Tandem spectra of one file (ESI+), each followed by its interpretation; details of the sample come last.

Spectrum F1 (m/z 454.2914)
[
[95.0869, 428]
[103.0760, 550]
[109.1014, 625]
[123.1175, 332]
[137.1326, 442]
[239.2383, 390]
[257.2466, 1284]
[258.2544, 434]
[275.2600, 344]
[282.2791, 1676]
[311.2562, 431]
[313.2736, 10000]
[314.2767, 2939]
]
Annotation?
[M+H]+ of LPE 16:0, C21H44NO7P (rule-based lipid annotation). Branching and the place of the chain on the backbone are not determined. It comes off at 399 s.
Peak assignments: 103.0760 = C5H11O2+; 109.1014 = C8H13+; 137.1326 = C10H17+; 257.2466 = C16H33O2+; 282.2791 = C18H36NO+; 313.2736 = C19H37O3+

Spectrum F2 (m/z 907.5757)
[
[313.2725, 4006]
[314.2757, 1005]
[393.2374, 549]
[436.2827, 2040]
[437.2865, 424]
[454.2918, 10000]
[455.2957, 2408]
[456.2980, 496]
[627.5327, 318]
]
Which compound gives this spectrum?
Composition C42H89N2O14P2+; not identified further. Likely class: Glycerophospholipids. (p = 1.00). It comes off at 405 s.
Peak assignments: 313.2725 = C19H37O3+; 393.2374 = C21H33N2O5+; 454.2918 = C21H45NO7P+

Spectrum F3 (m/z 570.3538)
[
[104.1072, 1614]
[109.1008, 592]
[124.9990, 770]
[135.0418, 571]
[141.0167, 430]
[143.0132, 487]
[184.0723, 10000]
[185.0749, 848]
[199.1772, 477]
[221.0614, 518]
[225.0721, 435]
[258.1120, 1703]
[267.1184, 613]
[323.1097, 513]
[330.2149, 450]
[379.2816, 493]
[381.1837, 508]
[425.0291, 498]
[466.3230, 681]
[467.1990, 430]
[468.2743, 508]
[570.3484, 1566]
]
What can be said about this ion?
Level 3: LPC 22:5 | C30H52NO7P | [M+H]+. It comes off at 405 s.
Peak assignments: 104.1072 = C5H14NO+; 109.1008 = C8H13+; 124.9990 = C2H6O4P+; 184.0723 = C5H15NO4P+; 258.1120 = C15H16NO3+; 381.1837 = C20H30O5P+; 570.3484 = precursor

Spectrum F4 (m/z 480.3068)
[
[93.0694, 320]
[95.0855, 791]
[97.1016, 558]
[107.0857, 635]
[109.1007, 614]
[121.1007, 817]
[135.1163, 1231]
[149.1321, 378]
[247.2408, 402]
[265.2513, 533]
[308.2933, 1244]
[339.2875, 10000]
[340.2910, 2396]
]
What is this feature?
lysophosphatidylethanolamine; LPE 18:1; C23H46NO7P; [M+H]+. It comes off at 409 s.
Peak assignments: 95.0855 = C7H11+; 97.1016 = C7H13+; 107.0857 = C8H11+; 109.1007 = C8H13+; 121.1007 = C9H13+; 135.1163 = C10H15+; 247.2408 = C18H31+; 265.2513 = C18H33O+; 308.2933 = C20H38NO+; 339.2875 = C21H39O3+

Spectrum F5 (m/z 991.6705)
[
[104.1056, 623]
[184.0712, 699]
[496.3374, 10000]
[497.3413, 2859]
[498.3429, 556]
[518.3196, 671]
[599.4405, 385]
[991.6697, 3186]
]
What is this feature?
Composition C48H101N2O14P2+; not identified further. Likely class: Glycerophospholipids. (p = 0.98). It comes off at 409 s.

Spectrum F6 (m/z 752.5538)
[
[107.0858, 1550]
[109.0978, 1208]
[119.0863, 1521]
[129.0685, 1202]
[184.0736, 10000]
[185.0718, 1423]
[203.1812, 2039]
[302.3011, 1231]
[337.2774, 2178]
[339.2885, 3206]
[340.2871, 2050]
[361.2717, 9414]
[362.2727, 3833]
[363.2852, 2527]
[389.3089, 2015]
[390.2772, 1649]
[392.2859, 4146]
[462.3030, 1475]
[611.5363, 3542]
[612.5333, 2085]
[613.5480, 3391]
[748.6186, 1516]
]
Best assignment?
Composition C43H79NO7P+; not identified further. Likely class: Glycerophospholipids. (p = 0.99). It comes off at 413 s.
Peak assignments: 107.0858 = C8H11+; 119.0863 = C9H11+; 184.0736 = C5H15NO4P+; 337.2774 = C24H35N+•; 339.2885 = C21H39O3+; 361.2717 = C23H37O3+; 389.3089 = C28H39N+•; 611.5363 = C41H71O3+; 612.5333 = C40H70NO3+

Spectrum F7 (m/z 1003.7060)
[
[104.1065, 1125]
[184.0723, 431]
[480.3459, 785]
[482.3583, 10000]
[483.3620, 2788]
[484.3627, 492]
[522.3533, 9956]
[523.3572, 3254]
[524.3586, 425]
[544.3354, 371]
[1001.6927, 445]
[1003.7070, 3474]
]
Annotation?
Unknown. It comes off at 417 s.

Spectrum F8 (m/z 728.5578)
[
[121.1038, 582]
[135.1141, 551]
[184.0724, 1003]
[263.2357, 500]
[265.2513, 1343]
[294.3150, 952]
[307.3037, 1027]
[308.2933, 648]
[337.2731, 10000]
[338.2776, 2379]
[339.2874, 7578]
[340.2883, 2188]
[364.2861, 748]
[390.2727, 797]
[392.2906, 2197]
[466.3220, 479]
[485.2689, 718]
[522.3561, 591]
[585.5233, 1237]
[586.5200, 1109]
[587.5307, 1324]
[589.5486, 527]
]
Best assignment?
Composition C41H79NO7P+; not identified further. Likely class: Glycerophospholipids. (p = 0.99). It comes off at 417 s.
Peak assignments: 184.0724 = C5H15NO4P+; 263.2357 = C18H31O+; 265.2513 = C18H33O+; 294.3150 = C20H40N+; 308.2933 = C20H38NO+; 337.2731 = C21H37O3+; 392.2906 = C20H43NO4P+; 522.3561 = C26H53NO7P+; 585.5233 = C39H69O3+; 586.5200 = C38H68NO3+

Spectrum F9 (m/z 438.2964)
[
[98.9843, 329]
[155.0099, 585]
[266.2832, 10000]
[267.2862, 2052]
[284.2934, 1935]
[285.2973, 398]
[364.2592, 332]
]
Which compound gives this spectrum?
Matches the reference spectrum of LPE O-16:1: C21H44NO6P, ion [M+H]+. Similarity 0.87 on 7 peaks. It comes off at 418 s.
Peak assignments: 98.9843 = H4O4P+; 155.0099 = C3H8O5P+; 266.2832 = C18H36N+; 284.2934 = C18H38NO+; 364.2592 = C18H39NO4P+ loss of C3H6O2

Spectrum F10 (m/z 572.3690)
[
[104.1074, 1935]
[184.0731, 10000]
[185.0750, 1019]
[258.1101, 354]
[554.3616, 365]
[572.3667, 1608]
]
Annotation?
Fragments are those of a lysophosphatidylcholine. Mass fits LPC 22:4, C30H54NO7P, as [M+H]+. It comes off at 422 s.
Peak assignments: 104.1074 = C5H14NO+; 184.0731 = C5H15NO4P+; 572.3667 = precursor

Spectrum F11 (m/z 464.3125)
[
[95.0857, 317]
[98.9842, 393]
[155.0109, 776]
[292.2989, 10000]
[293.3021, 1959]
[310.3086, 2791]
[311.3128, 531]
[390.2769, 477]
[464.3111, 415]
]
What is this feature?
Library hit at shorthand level: LPE O-18:2 | C23H46NO6P | [M+H]+. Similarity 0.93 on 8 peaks. It comes off at 426 s.
Peak assignments: 155.0109 = C3H8O5P+; 292.2989 = C20H38N+; 390.2769 = C20H41NO4P+ loss of C3H6O2; 464.3111 = precursor

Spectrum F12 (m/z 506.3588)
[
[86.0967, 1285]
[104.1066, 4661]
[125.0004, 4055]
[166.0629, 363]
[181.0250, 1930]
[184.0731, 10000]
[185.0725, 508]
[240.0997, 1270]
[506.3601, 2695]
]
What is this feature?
Composition C26H53NO6P+; not identified further. Likely class: Glycerophospholipids. (p = 1.00). It comes off at 429 s.
Peak assignments: 86.0967 = C5H12N+; 104.1066 = C5H14NO+; 125.0004 = C2H6O4P+; 181.0250 = C5H10O5P+; 184.0731 = C5H15NO4P+; 240.0997 = C8H19NO5P+; 506.3601 = precursor

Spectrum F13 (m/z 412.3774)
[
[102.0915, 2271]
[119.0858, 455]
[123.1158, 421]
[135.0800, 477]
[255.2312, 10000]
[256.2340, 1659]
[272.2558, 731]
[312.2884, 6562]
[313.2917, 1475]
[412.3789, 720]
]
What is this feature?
C25H50NO3+; most likely C25H49NO3 as [M+H]+. No structure assigned. Likely class: Fatty Acyls. (p = 0.92). It comes off at 432 s.
Peak assignments: 102.0915 = C5H12NO+; 119.0858 = C9H11+; 123.1158 = C9H15+; 135.0800 = C9H11O+; 255.2312 = C16H31O2+; 312.2884 = C19H38NO2+; 412.3789 = precursor
Ranked candidates for C25H49NO3 [M+H]+: CCCCCCCCCCCCCC(=O)OCCN1C(C)(C)CC(O)CC1(C)C (in silico) 20%; not listed 80%

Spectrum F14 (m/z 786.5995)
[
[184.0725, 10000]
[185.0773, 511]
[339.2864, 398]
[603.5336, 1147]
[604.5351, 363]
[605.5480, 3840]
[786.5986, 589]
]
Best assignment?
Fragments are those of a phosphatidylcholine. Mass fits PC 36:2, C44H84NO8P, as [M+H]+. It comes off at 435 s.
Peak assignments: 184.0725 = C5H15NO4P+; 603.5336 = C39H71O4+; 605.5480 = C39H73O4+; 786.5986 = precursor

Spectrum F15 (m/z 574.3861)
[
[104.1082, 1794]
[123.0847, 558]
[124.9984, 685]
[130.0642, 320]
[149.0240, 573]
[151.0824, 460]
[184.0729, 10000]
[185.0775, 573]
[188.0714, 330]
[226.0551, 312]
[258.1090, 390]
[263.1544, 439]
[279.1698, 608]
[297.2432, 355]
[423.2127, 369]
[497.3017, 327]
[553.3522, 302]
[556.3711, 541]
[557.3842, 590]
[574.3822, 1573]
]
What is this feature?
Level 3: LPC 22:3 | C30H56NO7P | [M+H]+. Double-bond position and branching are not determined. It comes off at 441 s.
Peak assignments: 149.0240 = C8H5O3+; 184.0729 = C5H15NO4P+; 574.3822 = precursor

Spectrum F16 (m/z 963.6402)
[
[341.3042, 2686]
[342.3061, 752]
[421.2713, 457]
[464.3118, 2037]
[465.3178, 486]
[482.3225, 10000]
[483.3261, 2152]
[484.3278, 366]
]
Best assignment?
Composition C46H97N2O14P2+; not identified further. Likely class: Glycerophospholipids. (p = 0.95). It comes off at 446 s.
Peak assignments: 341.3042 = C21H41O3+; 464.3118 = C23H47NO6P+; 482.3225 = C23H49NO7P+

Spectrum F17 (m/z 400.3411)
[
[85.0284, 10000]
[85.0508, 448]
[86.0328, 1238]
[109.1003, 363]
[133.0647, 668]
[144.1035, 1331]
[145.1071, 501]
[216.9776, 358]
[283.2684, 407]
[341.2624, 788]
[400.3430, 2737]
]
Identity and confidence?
Composition C23H46NO4+; not identified further. Likely class: Fatty Acyls. (p = 0.99). It comes off at 450 s.
Peak assignments: 85.0284 = C4H5O2+; 133.0647 = C9H9O+; 400.3430 = precursor

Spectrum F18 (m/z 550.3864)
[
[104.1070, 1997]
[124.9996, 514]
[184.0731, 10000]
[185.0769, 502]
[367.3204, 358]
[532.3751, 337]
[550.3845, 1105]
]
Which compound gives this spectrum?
Lipid: LPC 20:1 (C28H56NO7P, [M+H]+). Double-bond position and branching are not determined. It comes off at 455 s.
Peak assignments: 104.1070 = C5H14NO+; 124.9996 = C2H6O4P+; 184.0731 = C5H15NO4P+; 550.3845 = precursor

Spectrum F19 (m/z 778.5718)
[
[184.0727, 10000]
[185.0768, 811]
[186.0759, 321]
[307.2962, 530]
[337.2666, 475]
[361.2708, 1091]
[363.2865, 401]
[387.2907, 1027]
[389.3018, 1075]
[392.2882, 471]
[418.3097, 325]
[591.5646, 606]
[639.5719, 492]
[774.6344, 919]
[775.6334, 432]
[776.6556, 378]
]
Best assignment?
Composition C45H81NO7P+; not identified further. (p = 0.96). It comes off at 456 s.
Peak assignments: 184.0727 = C5H15NO4P+; 387.2907 = C25H39O3+; 639.5719 = C43H75O3+

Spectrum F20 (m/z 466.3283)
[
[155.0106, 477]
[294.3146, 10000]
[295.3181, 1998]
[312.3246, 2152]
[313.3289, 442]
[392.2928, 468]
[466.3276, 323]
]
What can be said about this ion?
Composition C23H49NO6P+; not identified further. Likely class: Glycerophospholipids. (p = 1.00). It comes off at 457 s.
Peak assignments: 155.0106 = C3H8O5P+; 294.3146 = C20H40N+; 312.3246 = C20H42NO+; 392.2928 = C20H43NO4P+ loss of C3H6O2; 466.3276 = precursor

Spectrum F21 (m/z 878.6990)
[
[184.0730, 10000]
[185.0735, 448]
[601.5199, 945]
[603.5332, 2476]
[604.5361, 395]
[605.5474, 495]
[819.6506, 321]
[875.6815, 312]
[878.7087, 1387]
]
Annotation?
[M+H]+ of PC O-44:5, C52H96NO7P (rule-based lipid annotation). It comes off at 469 s.
Peak assignments: 184.0730 = C5H15NO4P+; 601.5199 = C39H69O4+; 603.5332 = C39H71O4+; 605.5474 = C39H73O4+; 878.7087 = precursor

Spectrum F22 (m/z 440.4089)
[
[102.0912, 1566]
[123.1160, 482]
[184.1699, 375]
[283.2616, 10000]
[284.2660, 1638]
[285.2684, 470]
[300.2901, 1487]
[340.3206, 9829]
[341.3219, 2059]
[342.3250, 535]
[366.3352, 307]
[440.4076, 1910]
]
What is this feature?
C27H54NO3+; most likely C27H53NO3 as [M+H]+. No structure assigned. (p = 0.95). It comes off at 478 s.
Peak assignments: 102.0912 = C5H12NO+; 123.1160 = C9H15+; 283.2616 = C18H35O2+; 300.2901 = C18H38NO2+; 340.3206 = C21H42NO2+; 440.4076 = precursor
Ranked candidates for C27H53NO3 [M+H]+: CCCCCCCCCCCCCCCC(=O)OCCN1C(C)(C)CC(O)CC1(C)C (in silico) 21%; not listed 79%

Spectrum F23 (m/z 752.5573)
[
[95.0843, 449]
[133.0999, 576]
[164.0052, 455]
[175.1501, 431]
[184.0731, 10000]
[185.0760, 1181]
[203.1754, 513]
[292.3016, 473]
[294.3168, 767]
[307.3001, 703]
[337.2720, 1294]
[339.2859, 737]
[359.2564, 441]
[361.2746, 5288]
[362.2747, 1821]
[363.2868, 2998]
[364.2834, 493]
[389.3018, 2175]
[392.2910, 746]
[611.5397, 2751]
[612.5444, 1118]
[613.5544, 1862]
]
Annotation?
Composition C43H79NO7P+; not identified further. Likely class: Glycerophospholipids. (p = 0.99). It comes off at 483 s.
Peak assignments: 184.0731 = C5H15NO4P+; 307.3001 = C21H39O+; 337.2720 = C21H37O3+; 359.2564 = C23H35O3+; 361.2746 = C23H37O3+; 364.2834 = C22H38NO3+; 392.2910 = C20H43NO4P+; 611.5397 = C41H71O3+; 613.5544 = C41H73O3+

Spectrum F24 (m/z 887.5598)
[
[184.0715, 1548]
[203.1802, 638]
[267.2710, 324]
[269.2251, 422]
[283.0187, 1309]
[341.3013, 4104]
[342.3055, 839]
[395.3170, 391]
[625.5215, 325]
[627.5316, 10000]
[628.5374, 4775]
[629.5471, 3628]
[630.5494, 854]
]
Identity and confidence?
C47H84O13P+; most likely C47H83O13P as [M+H]+. No structure assigned. Likely class: Glycerophospholipids. (p = 0.97). It comes off at 492 s.
Peak assignments: 269.2251 = C20H29+; 627.5316 = C41H71O4+; 629.5471 = C41H73O4+

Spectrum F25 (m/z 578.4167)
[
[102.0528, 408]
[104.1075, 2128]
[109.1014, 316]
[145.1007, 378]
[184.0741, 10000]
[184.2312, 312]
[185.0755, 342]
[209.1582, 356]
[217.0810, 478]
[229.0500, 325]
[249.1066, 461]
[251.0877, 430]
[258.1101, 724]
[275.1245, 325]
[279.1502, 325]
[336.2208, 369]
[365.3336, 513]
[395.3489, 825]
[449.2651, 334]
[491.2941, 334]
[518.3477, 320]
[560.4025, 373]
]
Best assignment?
lysophosphatidylcholine; LPC 22:1; C30H60NO7P; [M+H]+. It comes off at 497 s.
Peak assignments: 104.1075 = C5H14NO+; 184.0741 = C5H15NO4P+; 258.1101 = C8H21NO6P+

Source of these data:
Organism or sample type: Homo sapiens
Acquired on: maXis
Preparation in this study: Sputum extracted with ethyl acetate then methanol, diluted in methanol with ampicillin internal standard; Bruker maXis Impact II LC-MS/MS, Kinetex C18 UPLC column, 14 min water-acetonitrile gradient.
Clinical group: cystic fibrosis
Material: sputum
Extract: ethyl acetate and methanol
Method: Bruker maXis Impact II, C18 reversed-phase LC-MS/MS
Title: Longitudinal CF Sputum Samples
Tags: Cystic Fibrosis
Accession: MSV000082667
